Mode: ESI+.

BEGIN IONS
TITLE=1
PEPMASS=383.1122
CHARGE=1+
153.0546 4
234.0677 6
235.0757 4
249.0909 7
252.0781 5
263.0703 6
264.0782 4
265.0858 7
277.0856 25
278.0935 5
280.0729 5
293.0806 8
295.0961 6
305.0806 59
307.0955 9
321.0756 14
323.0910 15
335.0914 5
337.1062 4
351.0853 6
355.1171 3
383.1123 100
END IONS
Peaks explained: 323.0910 C19H15O5+, 305.0806 C19H13O4+, 277.0856 C18H13O3+. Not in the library, but it fragments like Diphyllin (COc1cc2c(O)c3c(c(-c4ccc5c(c4)OCO5)c2cc1OC)C(=O)OC3) offset by +2.0157 = +H2. That gives C21H18O7 ([M+H]+). Suggests two more hydrogens (a reduced form). The link is tentative. Eluted at 4.5 min.

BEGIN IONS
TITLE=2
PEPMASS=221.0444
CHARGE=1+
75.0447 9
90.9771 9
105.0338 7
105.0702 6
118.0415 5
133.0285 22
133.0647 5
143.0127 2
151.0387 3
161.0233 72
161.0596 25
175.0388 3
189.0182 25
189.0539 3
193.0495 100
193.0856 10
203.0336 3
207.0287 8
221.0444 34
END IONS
Main product ions: 193.0495 C10H9O4+, 161.0233 C9H5O3+, 133.0285 C8H5O2+. The ion is C11H9O5+. (p = 1.00). Eluted at 4.6 min.

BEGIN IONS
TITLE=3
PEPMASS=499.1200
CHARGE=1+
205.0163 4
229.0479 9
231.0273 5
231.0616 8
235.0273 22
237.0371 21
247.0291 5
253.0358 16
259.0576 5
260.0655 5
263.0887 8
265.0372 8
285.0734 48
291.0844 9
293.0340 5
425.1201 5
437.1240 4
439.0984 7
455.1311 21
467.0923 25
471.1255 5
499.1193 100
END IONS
Assigned ions: 285.0734 C14H14NaO5+, 237.0371 C9H10NaO6+. Ion C23H24NaO11+, likely [M+Na]+ of C23H24O11; structure open. (p = 0.93). Eluted at 4.6 min.

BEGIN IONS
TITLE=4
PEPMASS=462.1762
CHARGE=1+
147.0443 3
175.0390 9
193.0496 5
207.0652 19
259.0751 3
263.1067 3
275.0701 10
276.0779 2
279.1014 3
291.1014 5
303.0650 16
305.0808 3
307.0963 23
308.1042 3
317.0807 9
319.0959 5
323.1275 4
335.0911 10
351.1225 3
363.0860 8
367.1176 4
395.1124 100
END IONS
Ion C23H28NO9+, likely [M+NH4]+ of C23H24O9; structure open. (p = 0.98). Eluted at 4.8 min.

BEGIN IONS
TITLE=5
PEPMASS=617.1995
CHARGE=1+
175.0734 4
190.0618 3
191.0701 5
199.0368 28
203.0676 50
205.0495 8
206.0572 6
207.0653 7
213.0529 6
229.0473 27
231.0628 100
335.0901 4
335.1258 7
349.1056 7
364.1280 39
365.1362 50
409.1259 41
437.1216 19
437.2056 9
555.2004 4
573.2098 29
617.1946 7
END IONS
Ion C32H34NaO11+, likely [M+Na]+ of C32H34O11; structure open. (p = 0.92). Eluted at 5.1 min.

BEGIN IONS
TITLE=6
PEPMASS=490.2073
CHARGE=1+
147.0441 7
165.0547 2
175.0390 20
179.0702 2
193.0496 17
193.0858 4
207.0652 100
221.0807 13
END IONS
Best ion formula, uncertain: C25H32NO9+. (p = 0.51). Eluted at 5.1 min.

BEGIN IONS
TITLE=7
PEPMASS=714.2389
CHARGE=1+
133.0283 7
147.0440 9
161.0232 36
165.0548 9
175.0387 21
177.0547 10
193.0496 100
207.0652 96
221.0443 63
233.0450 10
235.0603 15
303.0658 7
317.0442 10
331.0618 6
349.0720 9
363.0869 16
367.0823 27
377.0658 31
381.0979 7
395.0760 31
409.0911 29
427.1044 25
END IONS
Ion C35H40NO15+, likely [M+NH4]+ of C35H36O15; structure open. (p = 0.90). Eluted at 5.2 min.

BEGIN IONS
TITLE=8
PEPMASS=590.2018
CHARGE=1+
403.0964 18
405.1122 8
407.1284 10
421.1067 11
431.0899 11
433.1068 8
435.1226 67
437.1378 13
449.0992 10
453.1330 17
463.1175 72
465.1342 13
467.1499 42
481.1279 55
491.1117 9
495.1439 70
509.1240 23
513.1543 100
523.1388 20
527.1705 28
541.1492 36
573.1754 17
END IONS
Ion C32H32NO10+, likely [M+NH4]+ of C32H28O10; structure open. (p = 0.92). Eluted at 5.4 min.

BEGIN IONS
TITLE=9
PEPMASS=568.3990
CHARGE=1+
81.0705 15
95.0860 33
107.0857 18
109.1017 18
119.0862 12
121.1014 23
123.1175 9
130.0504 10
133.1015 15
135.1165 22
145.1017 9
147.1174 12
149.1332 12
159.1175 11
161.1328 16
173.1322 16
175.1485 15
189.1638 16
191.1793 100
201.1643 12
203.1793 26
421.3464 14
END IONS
The ion is C35H54NO5+. (p = 1.00). Eluted at 6.2 min.
Structure candidates for C35H55NO6 [M+H-H2O]+, most likely first: CC1CCC2(C(=O)NC(CCC(=O)O)C(=O)O)CCC3(C)C(=CCC4C5(C)CCC(O)C(C)(C)C5CCC43C)C2C1C: 0.10; C=C(C)C1CCC2(C(=O)NC(CCC(=O)O)C(=O)O)CCC3(C)C(CCC4C5(C)CCC(O)C(C)(C)C5CCC43C)C12: 0.08; CC1(C)CCC2(C(=O)NC(CCC(=O)O)C(=O)O)CCC3(C)C(=CCC4C5(C)CCC(O)C(C)(C)C5CCC43C)C2C1: 0.06; something else: 0.76

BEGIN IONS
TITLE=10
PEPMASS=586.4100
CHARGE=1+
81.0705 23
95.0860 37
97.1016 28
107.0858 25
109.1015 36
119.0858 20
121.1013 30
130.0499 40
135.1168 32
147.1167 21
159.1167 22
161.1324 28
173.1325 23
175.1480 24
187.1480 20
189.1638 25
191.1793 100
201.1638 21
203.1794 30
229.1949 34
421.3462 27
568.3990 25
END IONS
Assigned ions: 191.1793 C14H23+, 130.0499 C5H8NO3+, 95.0860 C7H11+. Ion C35H56NO6+, likely [M+H]+ of C35H55NO6; structure open. (p = 0.71). Eluted at 6.3 min.

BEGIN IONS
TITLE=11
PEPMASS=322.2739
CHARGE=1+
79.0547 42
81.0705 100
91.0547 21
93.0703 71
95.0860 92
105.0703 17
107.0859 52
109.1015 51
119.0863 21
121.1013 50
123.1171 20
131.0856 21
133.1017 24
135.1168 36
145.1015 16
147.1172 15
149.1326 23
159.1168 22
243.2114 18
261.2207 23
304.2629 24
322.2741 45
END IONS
The ion is C20H36NO2+. (p = 1.00). Eluted at 6.4 min.

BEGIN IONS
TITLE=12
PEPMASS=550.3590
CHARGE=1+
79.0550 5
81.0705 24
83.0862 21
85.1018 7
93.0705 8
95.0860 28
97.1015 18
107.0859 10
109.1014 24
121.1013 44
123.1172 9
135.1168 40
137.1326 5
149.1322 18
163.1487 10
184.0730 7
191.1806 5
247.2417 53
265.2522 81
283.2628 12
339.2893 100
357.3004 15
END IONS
Main product ions: 339.2893 C21H39O3+, 265.2522 C18H33O+, 247.2417 C18H31+. Ion C27H52NO10+, likely [M+NH4]+ of C27H48O10; structure open. (p = 0.99). Eluted at 6.7 min.
Structure candidates for C27H48O10 [M+NH4]+, most likely first: CCCCCCCCC=CCCCCCCCC(=O)OCC(O)COC1OC(C(=O)O)C(O)C(O)C1O (in silico): 0.06; CCCCCCCCC=CCCCCCCCC(=O)OCC(CO)OC1OC(C(=O)O)C(O)C(O)C1O (in silico): 0.06; something else: 0.88

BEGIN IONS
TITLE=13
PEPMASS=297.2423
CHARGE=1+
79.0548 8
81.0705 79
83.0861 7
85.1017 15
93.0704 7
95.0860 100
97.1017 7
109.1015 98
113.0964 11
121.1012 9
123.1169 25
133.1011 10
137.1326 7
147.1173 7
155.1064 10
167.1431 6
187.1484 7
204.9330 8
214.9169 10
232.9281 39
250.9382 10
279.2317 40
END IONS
Assigned ions: 109.1015 C8H13+, 95.0860 C7H11+. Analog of FA 18:3; mass difference +18.0106, +H2O. Ion formula C18H33O3+. The formula is firmer than the structure. Eluted at 6.8 min.

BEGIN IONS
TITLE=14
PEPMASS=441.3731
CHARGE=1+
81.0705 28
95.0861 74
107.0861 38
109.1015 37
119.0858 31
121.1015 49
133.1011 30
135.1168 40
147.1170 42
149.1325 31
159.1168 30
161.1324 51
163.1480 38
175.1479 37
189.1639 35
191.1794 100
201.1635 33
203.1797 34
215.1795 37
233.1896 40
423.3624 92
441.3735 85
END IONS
The ion is C30H49O2+. (p = 1.00). Eluted at 7.8 min.

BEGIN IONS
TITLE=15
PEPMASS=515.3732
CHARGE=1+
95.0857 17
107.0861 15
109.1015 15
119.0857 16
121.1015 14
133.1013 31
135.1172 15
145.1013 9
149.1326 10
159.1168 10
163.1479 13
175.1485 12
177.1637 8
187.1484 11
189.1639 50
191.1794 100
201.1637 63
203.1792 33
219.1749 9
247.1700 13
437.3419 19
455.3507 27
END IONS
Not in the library, but it fragments like Ursolic acid 3-acetate (CC(=O)OC1CCC2(C)C(CCC3(C)C2CC=C2C4C(C)C(C)CCC4(C(=O)O)CCC23C)C1(C)C) offset by +15.9949 = +O. Likely C32H50O5, observed as [M+H]+. Suggests an extra oxygen (hydroxylated or oxidized form). The link is tentative. Eluted at 8.2 min.

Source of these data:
Organism: Stachytarpheta cayennensis
Mass spectrometer: Q Exactive
Material: plant
Extract: methanol-water (4:1)
Method: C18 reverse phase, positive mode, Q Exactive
Latitude and longitude as deposited: 21.64 N, 158.05 W
Title: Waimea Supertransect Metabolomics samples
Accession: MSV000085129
